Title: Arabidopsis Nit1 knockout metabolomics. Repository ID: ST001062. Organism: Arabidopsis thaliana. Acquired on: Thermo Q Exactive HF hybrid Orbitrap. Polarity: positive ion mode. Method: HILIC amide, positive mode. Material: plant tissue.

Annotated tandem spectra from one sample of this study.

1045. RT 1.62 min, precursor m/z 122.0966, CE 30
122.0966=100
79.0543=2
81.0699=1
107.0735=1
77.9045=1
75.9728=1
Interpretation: Composition C8H12N+; not identified further.
Fragment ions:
79.0543: C6H7+ (C2H5N lost)
81.0699: C6H9+ (C2H3N lost)
107.0735: C7H9N+•
122.0966: precursor

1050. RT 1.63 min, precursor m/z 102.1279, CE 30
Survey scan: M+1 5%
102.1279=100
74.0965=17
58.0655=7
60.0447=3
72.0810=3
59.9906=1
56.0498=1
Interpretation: Ion C6H16N+, likely [M+H]+ of C6H15N; structure open. Likely class: Organonitrogen compounds.
Fragment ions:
58.0655: C3H8N+ (C3H8 lost)
72.0810: C4H10N+ (C2H6 lost)
74.0965: C4H12N+ (C2H4 lost)
102.1279: precursor
Structure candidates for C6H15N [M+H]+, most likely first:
0.45 Triethylamine, CCN(CC)CC
0.55 something else

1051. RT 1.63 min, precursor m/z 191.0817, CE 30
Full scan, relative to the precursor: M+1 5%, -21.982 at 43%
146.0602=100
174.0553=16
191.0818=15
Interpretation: Composition C10H11N2O2+; not identified further. Likely class: Indoles and derivatives.
Fragment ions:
146.0602: C9H8NO+ (CH3NO lost)
174.0553: C10H8NO2+ (NH3 lost)
191.0818: precursor

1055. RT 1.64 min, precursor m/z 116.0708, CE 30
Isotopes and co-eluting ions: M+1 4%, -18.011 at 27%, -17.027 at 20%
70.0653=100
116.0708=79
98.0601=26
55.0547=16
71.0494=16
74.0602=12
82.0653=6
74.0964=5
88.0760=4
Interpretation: Ion C5H10NO2+, likely [M+H]+ of C5H9NO2; structure open.
Fragment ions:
55.0547: C4H7+ (CH3NO2 lost)
70.0653: C4H8N+ (CH2O2 lost)
71.0494: C4H7O+ (CH3NO lost)
74.0602: C3H8NO+ (C2H2O lost)
88.0760: C4H10NO+ (CO lost)
98.0601: C5H8NO+ (H2O lost)
116.0708: precursor
Structure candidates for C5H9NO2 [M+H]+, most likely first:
0.10 3-hydroxypiperidin-2-one, O=C1NCCCC1O
0.03 1-hydroxy-3-methylpyrrolidin-2-one, CC1CCN(O)C1=O
0.87 something else

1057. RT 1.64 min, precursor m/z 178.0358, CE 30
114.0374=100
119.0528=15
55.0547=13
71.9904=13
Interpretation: sulforaphane, C[S+]([O-])CCCCN=C=S or a close isomer (C6H11NOS2, [M+H]+). Likely class: Sulfoxides.
Fragment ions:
55.0547: C4H7+
71.9904: C2H2NS+
114.0374: C5H8NS+ (CH4OS lost)
119.0528: C5H11OS+ (CHNS lost)
Structure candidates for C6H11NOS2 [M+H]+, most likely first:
0.46 sulforaphane, C[S+]([O-])CCCCN=C=S
0.54 something else

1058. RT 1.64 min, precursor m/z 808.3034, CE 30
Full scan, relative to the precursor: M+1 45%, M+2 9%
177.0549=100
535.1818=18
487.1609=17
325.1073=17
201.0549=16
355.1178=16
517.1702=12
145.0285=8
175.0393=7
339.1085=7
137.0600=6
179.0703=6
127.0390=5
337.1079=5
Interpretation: Ion C38H50NO18+, likely [M+NH4]+ of C38H46O18; structure open.
Fragment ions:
127.0390: C6H7O3+
137.0600: C8H9O2+
145.0285: C9H5O2+
175.0393: C10H7O3+
177.0549: C10H9O3+
179.0703: C10H11O3+
201.0549: C12H9O3+
325.1073: C19H17O5+
337.1079: C20H17O5+
339.1085: C16H19O8+
355.1178: C20H19O6+
487.1609: C25H27O10+
517.1702: C26H29O11+
535.1818: C26H31O12+

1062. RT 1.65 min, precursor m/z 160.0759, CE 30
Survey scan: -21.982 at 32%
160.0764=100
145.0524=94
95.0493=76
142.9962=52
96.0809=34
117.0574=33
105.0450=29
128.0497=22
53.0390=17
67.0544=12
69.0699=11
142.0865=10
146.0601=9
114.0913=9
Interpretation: Composition C10H10NO+; not identified further.
Fragment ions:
53.0390: C4H5+
67.0544: C5H7+ (C5H3NO lost)
95.0493: C6H7O+ (C4H3N lost)
117.0574: C8H7N+•
128.0497: C9H6N+ (CH4O lost)
145.0524: C9H7NO+•
146.0601: C9H8NO+ (CH2 lost)
160.0764: precursor

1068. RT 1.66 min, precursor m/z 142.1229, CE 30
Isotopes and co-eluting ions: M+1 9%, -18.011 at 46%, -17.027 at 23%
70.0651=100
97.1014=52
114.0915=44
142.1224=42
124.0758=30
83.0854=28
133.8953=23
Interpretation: Composition C8H16NO+; not identified further.
Fragment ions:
70.0651: C4H8N+ (C4H8O lost)
83.0854: C6H11+ (C2H5NO lost)
97.1014: C7H13+ (CH3NO lost)
114.0915: C6H12NO+ (C2H4 lost)
142.1224: precursor
Structure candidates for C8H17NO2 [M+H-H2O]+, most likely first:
0.14 Pregabalin, CC(C)CC(CN)CC(=O)O
0.86 something else

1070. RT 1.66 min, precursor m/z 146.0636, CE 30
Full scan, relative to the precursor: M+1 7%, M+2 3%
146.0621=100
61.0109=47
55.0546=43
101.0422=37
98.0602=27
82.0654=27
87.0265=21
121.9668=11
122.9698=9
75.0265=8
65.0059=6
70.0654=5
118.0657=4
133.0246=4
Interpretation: Composition C6H12NOS+; not identified further. Likely class: Sulfoxides.
Fragment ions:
55.0546: C4H7+ (C2H5NOS lost)
61.0109: C2H5S+ (C4H7NO lost)
65.0059: CH5OS+ (C5H7N lost)
70.0654: C4H8N+ (C2H4OS lost)
75.0265: C3H7S+ (C3H5NO lost)
82.0654: C5H8N+ (CH4OS lost)
87.0265: C4H7S+ (C2H5NO lost)
98.0602: C5H8NO+ (CH4S lost)
101.0422: C5H9S+ (CH3NO lost)
146.0621: precursor

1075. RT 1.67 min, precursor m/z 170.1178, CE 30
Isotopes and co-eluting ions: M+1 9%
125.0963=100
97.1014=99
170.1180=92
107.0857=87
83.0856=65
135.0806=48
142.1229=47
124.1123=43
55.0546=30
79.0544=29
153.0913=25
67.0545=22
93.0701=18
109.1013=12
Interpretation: Composition C9H16NO2+; not identified further.
Fragment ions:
55.0546: C4H7+
67.0545: C5H7+
79.0544: C6H7+ (C3H9NO2 lost)
83.0856: C6H11+ (C3H5NO2 lost)
93.0701: C7H9+ (C2H7NO2 lost)
97.1014: C7H13+ (C2H3NO2 lost)
107.0857: C8H11+ (CH5NO2 lost)
109.1013: C8H13+ (CH3NO2 lost)
124.1123: C8H14N+ (CH2O2 lost)
125.0963: C8H13O+ (CH3NO lost)
135.0806: C9H11O+ (H2O + NH3 lost)
142.1229: C8H16NO+ (CO lost)
153.0913: C9H13O2+ (NH3 lost)
170.1180: precursor

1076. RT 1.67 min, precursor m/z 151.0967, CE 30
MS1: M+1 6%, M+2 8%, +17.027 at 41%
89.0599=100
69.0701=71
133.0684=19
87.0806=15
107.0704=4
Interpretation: Ion C6H15O4+, likely [M+H]+ of C6H14O4; structure open. Likely class: Organooxygen compounds.
Fragment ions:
69.0701: C5H9+ (CH6O4 lost)
87.0806: C5H11O+ (CH2O2 + H2O lost)
89.0599: C4H9O2+ (C2H6O2 lost)
107.0704: C4H11O3+ (C2H4O lost)
Structure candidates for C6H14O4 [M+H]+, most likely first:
0.34 Triethylene glycol, OCCOCCOCCO
0.04 1-[1-(1-hydroxyethoxy)ethoxy]ethanol, CC(O)OC(C)OC(C)O
0.03 1-[1-(2-hydroxyethoxy)ethoxy]ethanol, CC(O)OC(C)OCCO
0.59 something else

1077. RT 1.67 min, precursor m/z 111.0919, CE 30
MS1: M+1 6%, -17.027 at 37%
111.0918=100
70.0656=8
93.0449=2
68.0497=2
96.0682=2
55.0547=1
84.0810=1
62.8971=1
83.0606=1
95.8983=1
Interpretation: Composition C6H11N2+; not identified further.
Fragment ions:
55.0547: C4H7+ (C2H4N2 lost)
68.0497: C4H6N+ (C2H5N lost)
70.0656: C4H8N+ (C2H3N lost)
83.0606: C4H7N2+ (C2H4 lost)
84.0810: C5H10N+ (HCN lost)
111.0918: precursor

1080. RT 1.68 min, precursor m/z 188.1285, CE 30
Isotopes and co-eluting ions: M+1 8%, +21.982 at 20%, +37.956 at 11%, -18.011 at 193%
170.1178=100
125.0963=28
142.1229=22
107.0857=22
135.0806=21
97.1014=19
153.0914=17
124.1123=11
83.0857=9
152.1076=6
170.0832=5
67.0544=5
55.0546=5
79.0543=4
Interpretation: Level 3: related to the [M+H]+ ion of Azelaic acid, O=C(O)CCCCCCCC(=O)O, with +HN -O (-0.9840 Da). Ion C9H18NO3+, neutral C9H17NO3. The link is tentative.
Fragment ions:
55.0546: C4H7+
67.0544: C5H7+
79.0543: C6H7+
83.0857: C6H11+
97.1014: C7H13+ (C2H5NO3 lost)
107.0857: C8H11+ (CH7NO3 lost)
124.1123: C8H14N+ (CH2O2 + H2O lost)
125.0963: C8H13O+ (CH5NO2 lost)
135.0806: C9H11O+ (2 H2O + NH3 lost)
142.1229: C8H16NO+ (CH2O2 lost)
152.1076: C9H14NO+ (2 H2O lost)
153.0914: C9H13O2+ (H2O + NH3 lost)
170.1178: C9H16NO2+ (H2O lost)

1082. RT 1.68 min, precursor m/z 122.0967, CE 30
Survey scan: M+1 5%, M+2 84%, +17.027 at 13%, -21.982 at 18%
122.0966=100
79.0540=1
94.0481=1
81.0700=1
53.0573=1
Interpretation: Composition C8H12N+; not identified further.
Fragment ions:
79.0540: C6H7+ (C2H5N lost)
81.0700: C6H9+ (C2H3N lost)
122.0966: precursor

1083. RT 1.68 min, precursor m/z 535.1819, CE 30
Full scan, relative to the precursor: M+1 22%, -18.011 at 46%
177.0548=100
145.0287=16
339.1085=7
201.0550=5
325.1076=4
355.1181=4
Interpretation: Composition C26H31O12+; not identified further.
Fragment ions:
145.0287: C9H5O2+
177.0548: C10H9O3+
201.0550: C12H9O3+
325.1076: C19H17O5+
339.1085: C16H19O8+
355.1181: C20H19O6+

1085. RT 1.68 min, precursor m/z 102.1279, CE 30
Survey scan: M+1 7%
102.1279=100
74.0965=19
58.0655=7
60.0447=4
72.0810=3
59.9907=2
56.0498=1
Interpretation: Ion C6H16N+, likely [M+H]+ of C6H15N; structure open. Likely class: Organonitrogen compounds.
Fragment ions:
58.0655: C3H8N+ (C3H8 lost)
72.0810: C4H10N+ (C2H6 lost)
74.0965: C4H12N+ (C2H4 lost)
102.1279: precursor
Structure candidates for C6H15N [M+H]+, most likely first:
0.45 Triethylamine, CCN(CC)CC
0.55 something else

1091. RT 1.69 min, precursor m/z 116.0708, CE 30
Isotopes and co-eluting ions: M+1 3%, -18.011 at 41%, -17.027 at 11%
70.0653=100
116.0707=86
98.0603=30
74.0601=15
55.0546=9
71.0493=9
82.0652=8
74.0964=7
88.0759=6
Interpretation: Ion C5H10NO2+, likely [M+H]+ of C5H9NO2; structure open.
Fragment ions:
55.0546: C4H7+ (CH3NO2 lost)
70.0653: C4H8N+ (CH2O2 lost)
71.0493: C4H7O+ (CH3NO lost)
74.0601: C3H8NO+ (C2H2O lost)
88.0759: C4H10NO+ (CO lost)
98.0603: C5H8NO+ (H2O lost)
116.0707: precursor

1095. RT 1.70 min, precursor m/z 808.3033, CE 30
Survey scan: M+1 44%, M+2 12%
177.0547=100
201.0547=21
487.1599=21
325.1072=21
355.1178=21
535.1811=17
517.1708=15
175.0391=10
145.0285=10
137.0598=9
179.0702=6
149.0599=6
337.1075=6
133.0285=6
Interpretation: Ion C38H50NO18+, likely [M+NH4]+ of C38H46O18; structure open.
Fragment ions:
133.0285: C8H5O2+
137.0598: C8H9O2+
145.0285: C9H5O2+
149.0599: C9H9O2+
175.0391: C10H7O3+
177.0547: C10H9O3+
179.0702: C10H11O3+
201.0547: C12H9O3+
325.1072: C19H17O5+
337.1075: C20H17O5+
355.1178: C20H19O6+
487.1599: C25H27O10+
517.1708: C26H29O11+
535.1811: C26H31O12+

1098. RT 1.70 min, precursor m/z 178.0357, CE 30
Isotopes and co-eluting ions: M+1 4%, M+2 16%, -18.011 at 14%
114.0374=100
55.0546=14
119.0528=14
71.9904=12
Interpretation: sulforaphane, C[S+]([O-])CCCCN=C=S or a close isomer (C6H11NOS2, [M+H]+). Likely class: Sulfoxides.
Fragment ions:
55.0546: C4H7+
71.9904: C2H2NS+
114.0374: C5H8NS+ (CH4OS lost)
119.0528: C5H11OS+ (CHNS lost)
Structure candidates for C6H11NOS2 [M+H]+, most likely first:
0.46 sulforaphane, C[S+]([O-])CCCCN=C=S
0.54 something else

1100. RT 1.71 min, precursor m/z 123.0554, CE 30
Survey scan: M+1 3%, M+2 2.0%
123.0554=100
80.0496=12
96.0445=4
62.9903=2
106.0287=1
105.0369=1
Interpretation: C6H6N2O, seen as [M+H]+; assigned to Nicotinamide, NC(=O)c1cccnc1. Likely class: Pyridines and derivatives.
Fragment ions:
80.0496: C5H6N+ (HNCO lost)
96.0445: C5H6NO+ (HCN lost)
106.0287: C6H4NO+ (NH3 lost)
123.0554: precursor
Structure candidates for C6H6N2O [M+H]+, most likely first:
0.91 Nicotinamide, NC(=O)c1cccnc1
0.09 something else

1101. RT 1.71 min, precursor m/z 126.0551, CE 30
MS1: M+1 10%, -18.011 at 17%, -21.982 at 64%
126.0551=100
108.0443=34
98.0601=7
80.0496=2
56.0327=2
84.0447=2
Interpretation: Composition C6H8NO2+; not identified further.
Fragment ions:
80.0496: C5H6N+ (CH2O2 lost)
84.0447: C4H6NO+ (C2H2O lost)
98.0601: C5H8NO+ (CO lost)
108.0443: C6H6NO+ (H2O lost)
126.0551: precursor

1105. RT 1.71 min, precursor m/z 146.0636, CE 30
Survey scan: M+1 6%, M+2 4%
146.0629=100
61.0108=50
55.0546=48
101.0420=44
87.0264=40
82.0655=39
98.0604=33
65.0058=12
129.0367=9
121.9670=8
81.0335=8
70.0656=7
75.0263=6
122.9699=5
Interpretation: Composition C6H12NOS+; not identified further. Likely class: Sulfoxides.
Fragment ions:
55.0546: C4H7+ (C2H5NOS lost)
61.0108: C2H5S+ (C4H7NO lost)
65.0058: CH5OS+ (C5H7N lost)
70.0656: C4H8N+ (C2H4OS lost)
75.0263: C3H7S+ (C3H5NO lost)
81.0335: C5H5O+ (CH7NS lost)
82.0655: C5H8N+ (CH4OS lost)
87.0264: C4H7S+ (C2H5NO lost)
98.0604: C5H8NO+ (CH4S lost)
101.0420: C5H9S+ (CH3NO lost)
129.0367: C6H9OS+ (NH3 lost)
146.0629: precursor

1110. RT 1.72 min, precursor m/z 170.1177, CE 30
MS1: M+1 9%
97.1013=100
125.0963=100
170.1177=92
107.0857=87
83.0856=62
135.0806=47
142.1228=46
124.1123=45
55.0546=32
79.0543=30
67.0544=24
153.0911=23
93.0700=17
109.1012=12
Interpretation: Composition C9H16NO2+; not identified further.
Fragment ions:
55.0546: C4H7+
67.0544: C5H7+
79.0543: C6H7+ (C3H9NO2 lost)
83.0856: C6H11+ (C3H5NO2 lost)
93.0700: C7H9+ (C2H7NO2 lost)
97.1013: C7H13+ (C2H3NO2 lost)
107.0857: C8H11+ (CH5NO2 lost)
109.1012: C8H13+ (CH3NO2 lost)
124.1123: C8H14N+ (CH2O2 lost)
125.0963: C8H13O+ (CH3NO lost)
135.0806: C9H11O+ (H2O + NH3 lost)
142.1228: C8H16NO+ (CO lost)
153.0911: C9H13O2+ (NH3 lost)
170.1177: precursor

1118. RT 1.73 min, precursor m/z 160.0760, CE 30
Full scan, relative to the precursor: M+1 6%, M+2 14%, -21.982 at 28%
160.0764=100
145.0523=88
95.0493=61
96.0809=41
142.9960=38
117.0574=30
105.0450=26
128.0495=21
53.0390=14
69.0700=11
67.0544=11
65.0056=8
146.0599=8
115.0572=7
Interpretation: Composition C10H10NO+; not identified further.
Fragment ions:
53.0390: C4H5+
67.0544: C5H7+ (C5H3NO lost)
95.0493: C6H7O+ (C4H3N lost)
117.0574: C8H7N+•
128.0495: C9H6N+ (CH4O lost)
145.0523: C9H7NO+•
146.0599: C9H8NO+ (CH2 lost)
160.0764: precursor

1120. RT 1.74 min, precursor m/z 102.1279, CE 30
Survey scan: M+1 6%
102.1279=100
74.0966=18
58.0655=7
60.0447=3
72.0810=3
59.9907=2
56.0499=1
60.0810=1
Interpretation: Ion C6H16N+, likely [M+H]+ of C6H15N; structure open. Likely class: Organonitrogen compounds.
Fragment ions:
58.0655: C3H8N+ (C3H8 lost)
60.0810: C3H10N+ (C3H6 lost)
72.0810: C4H10N+ (C2H6 lost)
74.0966: C4H12N+ (C2H4 lost)
102.1279: precursor
Structure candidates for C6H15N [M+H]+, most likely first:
0.45 Triethylamine, CCN(CC)CC
0.55 something else

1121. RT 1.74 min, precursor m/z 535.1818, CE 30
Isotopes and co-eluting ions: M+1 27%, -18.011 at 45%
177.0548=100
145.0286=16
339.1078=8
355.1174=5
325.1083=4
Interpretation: Composition C26H31O12+; not identified further.
Fragment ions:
145.0286: C9H5O2+
177.0548: C10H9O3+
325.1083: C19H17O5+
339.1078: C16H19O8+
355.1174: C20H19O6+

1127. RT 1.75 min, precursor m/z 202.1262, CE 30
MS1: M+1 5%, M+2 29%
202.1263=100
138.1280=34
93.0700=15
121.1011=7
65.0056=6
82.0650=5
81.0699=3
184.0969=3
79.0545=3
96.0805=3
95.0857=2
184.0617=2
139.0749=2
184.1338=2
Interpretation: 9-methanesulfinylnonanenitrile, C[S+]([O-])CCCCCCCCC#N or a close isomer (C10H19NOS, [M+H]+). Likely class: Sulfoxides.
Fragment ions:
65.0056: CH5OS+
79.0545: C6H7+
81.0699: C6H9+
82.0650: C5H8N+
93.0700: C7H9+
95.0857: C7H11+
96.0805: C6H10N+
121.1011: C9H13+ (CH7NOS lost)
138.1280: C9H16N+ (CH4OS lost)
202.1263: precursor
Structure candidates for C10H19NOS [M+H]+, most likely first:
0.46 9-methanesulfinylnonanenitrile, C[S+]([O-])CCCCCCCCC#N
0.54 something else

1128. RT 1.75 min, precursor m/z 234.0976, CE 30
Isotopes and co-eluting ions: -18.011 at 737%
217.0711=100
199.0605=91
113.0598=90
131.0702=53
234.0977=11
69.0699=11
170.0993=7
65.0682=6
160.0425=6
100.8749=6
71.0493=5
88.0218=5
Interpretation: Ion C9H16NO6+, likely [M+NH4]+ of C9H12O6; structure open.
Fragment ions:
69.0699: C5H9+
71.0493: C4H7O+
113.0598: C6H9O2+
131.0702: C6H11O3+
199.0605: C9H11O5+ (H2O + NH3 lost)
217.0711: C9H13O6+ (NH3 lost)
234.0977: precursor

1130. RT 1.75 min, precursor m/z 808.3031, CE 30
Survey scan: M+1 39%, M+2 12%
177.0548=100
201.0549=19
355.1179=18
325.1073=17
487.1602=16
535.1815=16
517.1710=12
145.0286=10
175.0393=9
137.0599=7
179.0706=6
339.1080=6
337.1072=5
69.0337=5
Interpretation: Ion C38H50NO18+, likely [M+NH4]+ of C38H46O18; structure open.
Fragment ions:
69.0337: C4H5O+
137.0599: C8H9O2+
145.0286: C9H5O2+
175.0393: C10H7O3+
177.0548: C10H9O3+
179.0706: C10H11O3+
201.0549: C12H9O3+
325.1073: C19H17O5+
337.1072: C20H17O5+
339.1080: C16H19O8+
355.1179: C20H19O6+
487.1602: C25H27O10+
517.1710: C26H29O11+
535.1815: C26H31O12+

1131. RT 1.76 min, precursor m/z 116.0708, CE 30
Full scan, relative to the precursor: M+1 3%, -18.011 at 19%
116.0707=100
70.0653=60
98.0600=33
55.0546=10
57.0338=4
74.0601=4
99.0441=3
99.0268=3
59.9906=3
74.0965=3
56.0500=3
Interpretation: Ion C5H10NO2+, likely [M+H]+ of C5H9NO2; structure open.
Fragment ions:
55.0546: C4H7+ (CH3NO2 lost)
56.0500: C3H6N+ (C2H4O2 lost)
57.0338: C3H5O+ (C2H5NO lost)
70.0653: C4H8N+ (CH2O2 lost)
74.0601: C3H8NO+ (C2H2O lost)
98.0600: C5H8NO+ (H2O lost)
99.0441: C5H7O2+ (NH3 lost)
116.0707: precursor
Structure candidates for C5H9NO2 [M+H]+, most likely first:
0.34 Proline, O=C(O)C1CCCN1
0.06 4-aminopent-4-enoic acid, C=C(N)CCC(=O)O
0.04 3-hydroxypiperidin-2-one, O=C1NCCCC1O
0.56 something else
